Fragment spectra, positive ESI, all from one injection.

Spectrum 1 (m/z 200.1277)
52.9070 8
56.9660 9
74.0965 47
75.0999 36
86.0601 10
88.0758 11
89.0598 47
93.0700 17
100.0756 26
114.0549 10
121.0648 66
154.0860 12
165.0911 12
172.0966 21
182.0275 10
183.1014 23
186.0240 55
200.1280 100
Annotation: Composition C10H18NO3+; not identified further. Observed at 1653 s.
Peak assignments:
200.1280 C10H18NO3+ precursor
183.1014 C10H15O3+ (loss of NH3)
172.0966 C8H14NO3+ (loss of C2H4)
165.0911 C10H13O2+ (loss of H2O + NH3)
154.0860 C8H12NO2+ (loss of C2H6O)
121.0648 C8H9O+ (loss of C2H9NO2)
93.0700 C7H9+
89.0598 C4H9O2+

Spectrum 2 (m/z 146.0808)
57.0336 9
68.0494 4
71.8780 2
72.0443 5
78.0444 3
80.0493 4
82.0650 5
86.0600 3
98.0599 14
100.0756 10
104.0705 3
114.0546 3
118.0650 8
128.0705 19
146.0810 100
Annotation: Composition C6H12NO3+; not identified further. Observed at 1653 s.
Peak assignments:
146.0810 C6H12NO3+ precursor
128.0705 C6H10NO2+ (loss of H2O)
114.0546 C5H8NO2+ (loss of CH4O)
104.0705 C4H10NO2+ (loss of C2H2O)
100.0756 C5H10NO+ (loss of CH2O2)
98.0599 C5H8NO+ (loss of CH4O2)
86.0600 C4H8NO+ (loss of C2H4O2)
82.0650 C5H8N+ (loss of CH2O2 + H2O)
80.0493 C5H6N+ (loss of CH6O3)
72.0443 C3H6NO+ (loss of C3H6O2)
68.0494 C4H6N+ (loss of C2H6O3)
57.0336 C3H5O+ (loss of C3H7NO2)

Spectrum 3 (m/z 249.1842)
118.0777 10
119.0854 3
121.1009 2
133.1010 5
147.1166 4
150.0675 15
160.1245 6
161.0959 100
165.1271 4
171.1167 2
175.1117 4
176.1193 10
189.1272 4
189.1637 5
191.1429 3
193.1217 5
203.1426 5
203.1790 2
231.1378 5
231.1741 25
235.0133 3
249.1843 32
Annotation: Ion formula probably C16H25O2+. Observed at 1654 s.
Peak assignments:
249.1843 C16H25O2+ precursor
231.1741 C16H23O+ (loss of H2O)
203.1426 C14H19O+ (loss of C2H6O)
193.1217 C12H17O2+ (loss of C4H8)
189.1637 C14H21+ (loss of C2H4O2)
176.1193 C12H16O+•
175.1117 C12H15O+ (loss of C4H10O)
165.1271 C11H17O+ (loss of C5H8O)
161.0959 C11H13O+ (loss of C5H12O)
150.0675 C9H10O2+•
133.1010 C10H13+

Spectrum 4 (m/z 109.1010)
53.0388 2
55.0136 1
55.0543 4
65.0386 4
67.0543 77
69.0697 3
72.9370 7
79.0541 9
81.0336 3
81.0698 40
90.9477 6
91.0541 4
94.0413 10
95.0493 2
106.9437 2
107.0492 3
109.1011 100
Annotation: Composition C8H13+; not identified further. Observed at 1654 s.
Peak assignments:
109.1011 C8H13+ precursor
81.0698 C6H9+ (loss of C2H4)
79.0541 C6H7+ (loss of C2H6)
67.0543 C5H7+ (loss of C3H6)
65.0386 C5H5+ (loss of C3H8)
55.0543 C4H7+ (loss of C4H6)

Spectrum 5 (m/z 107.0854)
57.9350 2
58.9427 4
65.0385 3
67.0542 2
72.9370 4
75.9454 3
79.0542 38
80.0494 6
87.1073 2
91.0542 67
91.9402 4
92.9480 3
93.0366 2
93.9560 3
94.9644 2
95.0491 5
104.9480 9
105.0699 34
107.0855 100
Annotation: Composition C8H11+; not identified further. Observed at 1655 s.
Peak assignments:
107.0855 C8H11+ precursor
91.0542 C7H7+ (loss of CH4)
79.0542 C6H7+ (loss of C2H4)

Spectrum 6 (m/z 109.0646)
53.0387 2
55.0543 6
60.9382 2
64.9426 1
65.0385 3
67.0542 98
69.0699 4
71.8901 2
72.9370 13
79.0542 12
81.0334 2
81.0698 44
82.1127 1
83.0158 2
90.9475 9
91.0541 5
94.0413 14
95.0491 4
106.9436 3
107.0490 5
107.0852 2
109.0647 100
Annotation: Composition C7H9O+; not identified further. Observed at 1655 s.
Peak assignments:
109.0647 C7H9O+ precursor
94.0413 C6H6O+•
91.0541 C7H7+ (loss of H2O)
81.0698 C6H9+ (loss of CO)
79.0542 C6H7+ (loss of CH2O)
67.0542 C5H7+ (loss of C2H2O)
55.0543 C4H7+ (loss of C3H2O)

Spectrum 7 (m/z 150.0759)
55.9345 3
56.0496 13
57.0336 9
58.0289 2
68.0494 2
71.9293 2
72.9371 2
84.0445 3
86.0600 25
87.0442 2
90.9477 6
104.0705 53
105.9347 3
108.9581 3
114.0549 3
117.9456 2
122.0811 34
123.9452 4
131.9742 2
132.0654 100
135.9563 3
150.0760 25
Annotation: Likely formula C5H11NO4 ([M+H]+, ion C5H12NO4+). Observed at 1655 s.
Peak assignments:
150.0760 C5H12NO4+ precursor
132.0654 C5H10NO3+ (loss of H2O)
122.0811 C4H12NO3+ (loss of CO)
104.0705 C4H10NO2+ (loss of CH2O2)
86.0600 C4H8NO+ (loss of CH2O2 + H2O)
57.0336 C3H5O+ (loss of C2H7NO3)
56.0496 C3H6N+ (loss of C2H6O4)
Possible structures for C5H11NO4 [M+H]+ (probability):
N-[1,3-dihydroxy-2-(hydroxymethyl)propan-2-yl]formamide, O=CNC(CO)(CO)CO (17%)
N-(2,3,4-trihydroxybutyl)formamide, O=CNCC(O)C(O)CO (6%)
something else (77%)

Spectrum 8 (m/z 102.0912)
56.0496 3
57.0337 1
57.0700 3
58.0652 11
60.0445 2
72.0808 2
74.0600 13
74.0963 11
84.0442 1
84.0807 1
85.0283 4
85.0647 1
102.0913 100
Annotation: Composition C5H12NO+; not identified further. Observed at 1659 s.
Peak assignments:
102.0913 C5H12NO+ precursor
85.0647 C5H9O+ (loss of NH3)
84.0807 C5H10N+ (loss of H2O)
74.0963 C4H12N+ (loss of CO)
74.0600 C3H8NO+ (loss of C2H4)
72.0808 C4H10N+ (loss of CH2O)
60.0445 C2H6NO+ (loss of C3H6)
58.0652 C3H8N+ (loss of C2H4O)
57.0700 C4H9+ (loss of CH3NO)
57.0337 C3H5O+ (loss of C2H7N)
56.0496 C3H6N+ (loss of C2H6O)

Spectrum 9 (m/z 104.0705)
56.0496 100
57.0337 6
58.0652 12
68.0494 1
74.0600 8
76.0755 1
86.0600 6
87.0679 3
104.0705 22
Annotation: Composition C4H10NO2+; not identified further. Observed at 1661 s.
Peak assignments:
104.0705 C4H10NO2+ precursor
86.0600 C4H8NO+ (loss of H2O)
74.0600 C3H8NO+ (loss of CH2O)
58.0652 C3H8N+ (loss of CH2O2)
57.0337 C3H5O+ (loss of CH5NO)
56.0496 C3H6N+ (loss of CH4O2)

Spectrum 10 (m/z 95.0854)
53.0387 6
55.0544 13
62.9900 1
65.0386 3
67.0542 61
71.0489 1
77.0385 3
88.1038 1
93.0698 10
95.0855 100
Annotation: Composition C7H11+; not identified further. Observed at 1662 s.
Peak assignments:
95.0855 C7H11+ precursor
67.0542 C5H7+ (loss of C2H4)
65.0386 C5H5+ (loss of C2H6)
55.0544 C4H7+ (loss of C3H4)
53.0387 C4H5+ (loss of C3H6)

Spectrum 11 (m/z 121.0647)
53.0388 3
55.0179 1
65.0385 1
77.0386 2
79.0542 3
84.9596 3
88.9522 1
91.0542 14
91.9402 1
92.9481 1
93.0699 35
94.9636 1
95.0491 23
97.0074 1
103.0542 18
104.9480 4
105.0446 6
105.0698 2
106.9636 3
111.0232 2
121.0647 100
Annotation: Composition C8H9O+; not identified further. Observed at 1663 s.
Peak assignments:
121.0647 C8H9O+ precursor
103.0542 C8H7+ (loss of H2O)
95.0491 C6H7O+ (loss of C2H2)
93.0699 C7H9+ (loss of CO)
91.0542 C7H7+ (loss of CH2O)
79.0542 C6H7+ (loss of C2H2O)
77.0386 C6H5+ (loss of C2H4O)
53.0388 C4H5+ (loss of C4H4O)

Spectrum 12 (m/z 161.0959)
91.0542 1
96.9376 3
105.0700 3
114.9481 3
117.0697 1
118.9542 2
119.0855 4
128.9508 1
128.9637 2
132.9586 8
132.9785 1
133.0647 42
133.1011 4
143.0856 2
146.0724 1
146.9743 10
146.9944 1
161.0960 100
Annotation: Composition C11H13O+; not identified further. Observed at 1664 s.
Peak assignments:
161.0960 C11H13O+ precursor
143.0856 C11H11+ (loss of H2O)
133.1011 C10H13+ (loss of CO)
133.0647 C9H9O+ (loss of C2H4)
119.0855 C9H11+ (loss of C2H2O)
105.0700 C8H9+ (loss of C3H4O)

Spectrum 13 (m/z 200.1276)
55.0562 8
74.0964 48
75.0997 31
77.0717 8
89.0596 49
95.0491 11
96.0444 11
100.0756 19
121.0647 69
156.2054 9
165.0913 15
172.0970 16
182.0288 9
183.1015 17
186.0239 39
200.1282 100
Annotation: Composition C10H18NO3+; not identified further. Observed at 1664 s.
Peak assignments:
200.1282 C10H18NO3+ precursor
183.1015 C10H15O3+ (loss of NH3)
172.0970 C8H14NO3+ (loss of C2H4)
165.0913 C10H13O2+ (loss of H2O + NH3)
121.0647 C8H9O+ (loss of C2H9NO2)
95.0491 C6H7O+
89.0596 C4H9O2+

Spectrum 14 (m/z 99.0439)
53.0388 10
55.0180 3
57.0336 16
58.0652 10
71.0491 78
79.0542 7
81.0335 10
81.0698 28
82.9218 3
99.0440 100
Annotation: Composition C5H7O2+; not identified further. Observed at 1665 s.
Peak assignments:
99.0440 C5H7O2+ precursor
81.0335 C5H5O+ (loss of H2O)
71.0491 C4H7O+ (loss of CO)
57.0336 C3H5O+ (loss of C2H2O)
53.0388 C4H5+ (loss of CH2O2)
Possible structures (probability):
Levulinic acid, CC(=O)CCC(=O)O as [M+H-H2O]+ (30%)
2-methylbut-2-enedial, CC(C=O)=CC=O as [M+H]+ (5%)
alpha-Angelica lactone, CC1=CCC(=O)O1 as [M+H]+ (3%)
something else (62%)

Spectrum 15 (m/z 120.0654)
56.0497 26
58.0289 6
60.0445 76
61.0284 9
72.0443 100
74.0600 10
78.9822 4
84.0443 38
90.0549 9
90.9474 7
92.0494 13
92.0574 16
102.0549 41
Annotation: No confident match or formula. Observed at 1665 s.

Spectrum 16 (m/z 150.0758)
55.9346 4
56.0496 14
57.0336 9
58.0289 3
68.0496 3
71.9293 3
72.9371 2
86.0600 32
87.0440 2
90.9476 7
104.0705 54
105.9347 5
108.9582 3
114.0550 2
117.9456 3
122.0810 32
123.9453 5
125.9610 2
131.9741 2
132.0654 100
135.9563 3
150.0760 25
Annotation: Likely formula C5H11NO4 ([M+H]+, ion C5H12NO4+). Observed at 1666 s.
Peak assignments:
150.0760 C5H12NO4+ precursor
132.0654 C5H10NO3+ (loss of H2O)
122.0810 C4H12NO3+ (loss of CO)
104.0705 C4H10NO2+ (loss of CH2O2)
86.0600 C4H8NO+ (loss of CH2O2 + H2O)
57.0336 C3H5O+ (loss of C2H7NO3)
56.0496 C3H6N+ (loss of C2H6O4)
Possible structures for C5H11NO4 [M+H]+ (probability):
N-[1,3-dihydroxy-2-(hydroxymethyl)propan-2-yl]formamide, O=CNC(CO)(CO)CO (17%)
N-(2,3,4-trihydroxybutyl)formamide, O=CNCC(O)C(O)CO (6%)
something else (77%)

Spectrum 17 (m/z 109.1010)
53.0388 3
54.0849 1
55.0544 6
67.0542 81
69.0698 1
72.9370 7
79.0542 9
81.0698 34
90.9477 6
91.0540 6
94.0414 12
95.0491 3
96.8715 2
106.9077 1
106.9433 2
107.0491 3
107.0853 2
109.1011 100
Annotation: Composition C8H13+; not identified further. Observed at 1666 s.
Peak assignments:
109.1011 C8H13+ precursor
81.0698 C6H9+ (loss of C2H4)
79.0542 C6H7+ (loss of C2H6)
67.0542 C5H7+ (loss of C3H6)
55.0544 C4H7+ (loss of C4H6)
53.0388 C4H5+ (loss of C4H8)

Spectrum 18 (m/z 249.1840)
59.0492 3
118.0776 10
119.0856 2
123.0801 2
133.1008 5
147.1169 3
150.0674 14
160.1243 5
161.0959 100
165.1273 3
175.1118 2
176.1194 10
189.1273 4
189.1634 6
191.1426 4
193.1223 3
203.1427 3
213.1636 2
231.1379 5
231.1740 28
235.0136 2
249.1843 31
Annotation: Ion formula probably C16H25O2+. Observed at 1666 s.
Peak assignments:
249.1843 C16H25O2+ precursor
231.1740 C16H23O+ (loss of H2O)
189.1634 C14H21+ (loss of C2H4O2)
189.1273 C13H17O+ (loss of C3H8O)
176.1194 C12H16O+•
161.0959 C11H13O+ (loss of C5H12O)
150.0674 C9H10O2+•
133.1008 C10H13+

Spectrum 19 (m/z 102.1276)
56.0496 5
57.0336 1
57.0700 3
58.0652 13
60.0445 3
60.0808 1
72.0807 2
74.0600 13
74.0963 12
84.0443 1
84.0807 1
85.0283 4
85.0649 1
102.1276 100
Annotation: Likely formula C6H15N ([M+H]+, ion C6H16N+). Likely class: Organonitrogen compounds. Observed at 1667 s.
Peak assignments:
102.1276 C6H16N+ precursor
74.0963 C4H12N+ (loss of C2H4)
72.0807 C4H10N+ (loss of C2H6)
60.0808 C3H10N+ (loss of C3H6)
58.0652 C3H8N+ (loss of C3H8)
57.0700 C4H9+ (loss of C2H7N)
Possible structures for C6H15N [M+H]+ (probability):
Triethylamine, CCN(CC)CC (44%)
something else (56%)

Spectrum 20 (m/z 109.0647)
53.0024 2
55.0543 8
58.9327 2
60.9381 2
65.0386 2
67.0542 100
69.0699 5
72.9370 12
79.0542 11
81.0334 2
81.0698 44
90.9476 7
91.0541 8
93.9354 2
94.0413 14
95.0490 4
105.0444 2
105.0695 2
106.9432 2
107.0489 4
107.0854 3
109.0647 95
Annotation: Composition C7H9O+; not identified further. Observed at 1668 s.
Peak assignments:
109.0647 C7H9O+ precursor
95.0490 C6H7O+ (loss of CH2)
94.0413 C6H6O+•
91.0541 C7H7+ (loss of H2O)
81.0698 C6H9+ (loss of CO)
79.0542 C6H7+ (loss of CH2O)
67.0542 C5H7+ (loss of C2H2O)
55.0543 C4H7+ (loss of C3H2O)

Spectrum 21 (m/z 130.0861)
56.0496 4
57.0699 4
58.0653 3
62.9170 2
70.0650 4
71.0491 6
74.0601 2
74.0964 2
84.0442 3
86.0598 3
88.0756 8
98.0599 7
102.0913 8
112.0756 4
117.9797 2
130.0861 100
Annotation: Composition C6H12NO2+; not identified further. Observed at 1668 s.
Peak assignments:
130.0861 C6H12NO2+ precursor
112.0756 C6H10NO+ (loss of H2O)
102.0913 C5H12NO+ (loss of CO)
98.0599 C5H8NO+ (loss of CH4O)
88.0756 C4H10NO+ (loss of C2H2O)
86.0598 C4H8NO+ (loss of C2H4O)
84.0442 C4H6NO+ (loss of C2H6O)
74.0964 C4H12N+ (loss of C2O2)
74.0601 C3H8NO+ (loss of C3H4O)
71.0491 C4H7O+ (loss of C2H5NO)
70.0650 C4H8N+ (loss of C2H4O2)
58.0653 C3H8N+ (loss of C3H4O2)
57.0699 C4H9+ (loss of C2H3NO2)
56.0496 C3H6N+ (loss of C3H6O2)

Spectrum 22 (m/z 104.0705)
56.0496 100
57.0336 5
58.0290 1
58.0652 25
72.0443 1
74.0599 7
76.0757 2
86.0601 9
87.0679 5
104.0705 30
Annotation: Composition C4H10NO2+; not identified further. Observed at 1672 s.
Peak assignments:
104.0705 C4H10NO2+ precursor
86.0601 C4H8NO+ (loss of H2O)
74.0599 C3H8NO+ (loss of CH2O)
58.0652 C3H8N+ (loss of CH2O2)
57.0336 C3H5O+ (loss of CH5NO)
56.0496 C3H6N+ (loss of CH4O2)

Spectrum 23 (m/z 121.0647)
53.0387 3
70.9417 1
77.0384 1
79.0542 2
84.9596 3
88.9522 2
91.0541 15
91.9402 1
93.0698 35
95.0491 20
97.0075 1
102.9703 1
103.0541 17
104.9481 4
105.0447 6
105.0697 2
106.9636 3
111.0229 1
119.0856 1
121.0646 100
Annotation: Composition C8H9O+; not identified further. Observed at 1673 s.
Peak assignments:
121.0646 C8H9O+ precursor
103.0541 C8H7+ (loss of H2O)
95.0491 C6H7O+ (loss of C2H2)
93.0698 C7H9+ (loss of CO)
91.0541 C7H7+ (loss of CH2O)
79.0542 C6H7+ (loss of C2H2O)
53.0387 C4H5+ (loss of C4H4O)

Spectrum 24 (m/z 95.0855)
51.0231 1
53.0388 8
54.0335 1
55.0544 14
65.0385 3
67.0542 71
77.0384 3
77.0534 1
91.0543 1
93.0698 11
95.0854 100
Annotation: Composition C7H11+; not identified further. Observed at 1674 s.
Peak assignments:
95.0854 C7H11+ precursor
67.0542 C5H7+ (loss of C2H4)
65.0385 C5H5+ (loss of C2H6)
55.0544 C4H7+ (loss of C3H4)
53.0388 C4H5+ (loss of C3H6)

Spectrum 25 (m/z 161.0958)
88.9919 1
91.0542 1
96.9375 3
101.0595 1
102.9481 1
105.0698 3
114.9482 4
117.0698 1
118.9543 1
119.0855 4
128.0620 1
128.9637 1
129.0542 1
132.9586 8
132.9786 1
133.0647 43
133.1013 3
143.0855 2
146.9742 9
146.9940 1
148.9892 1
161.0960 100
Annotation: Composition C11H13O+; not identified further. Observed at 1674 s.
Peak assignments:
161.0960 C11H13O+ precursor
133.1013 C10H13+ (loss of CO)
133.0647 C9H9O+ (loss of C2H4)
119.0855 C9H11+ (loss of C2H2O)
105.0698 C8H9+ (loss of C3H4O)

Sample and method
MS platform: Q Exactive HF
Method: LC-HRMS Q Exactive HF, positive mode
Material: river surface water
Extract: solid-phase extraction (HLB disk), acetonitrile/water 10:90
Setting: river, Luxembourg monitoring
Dataset: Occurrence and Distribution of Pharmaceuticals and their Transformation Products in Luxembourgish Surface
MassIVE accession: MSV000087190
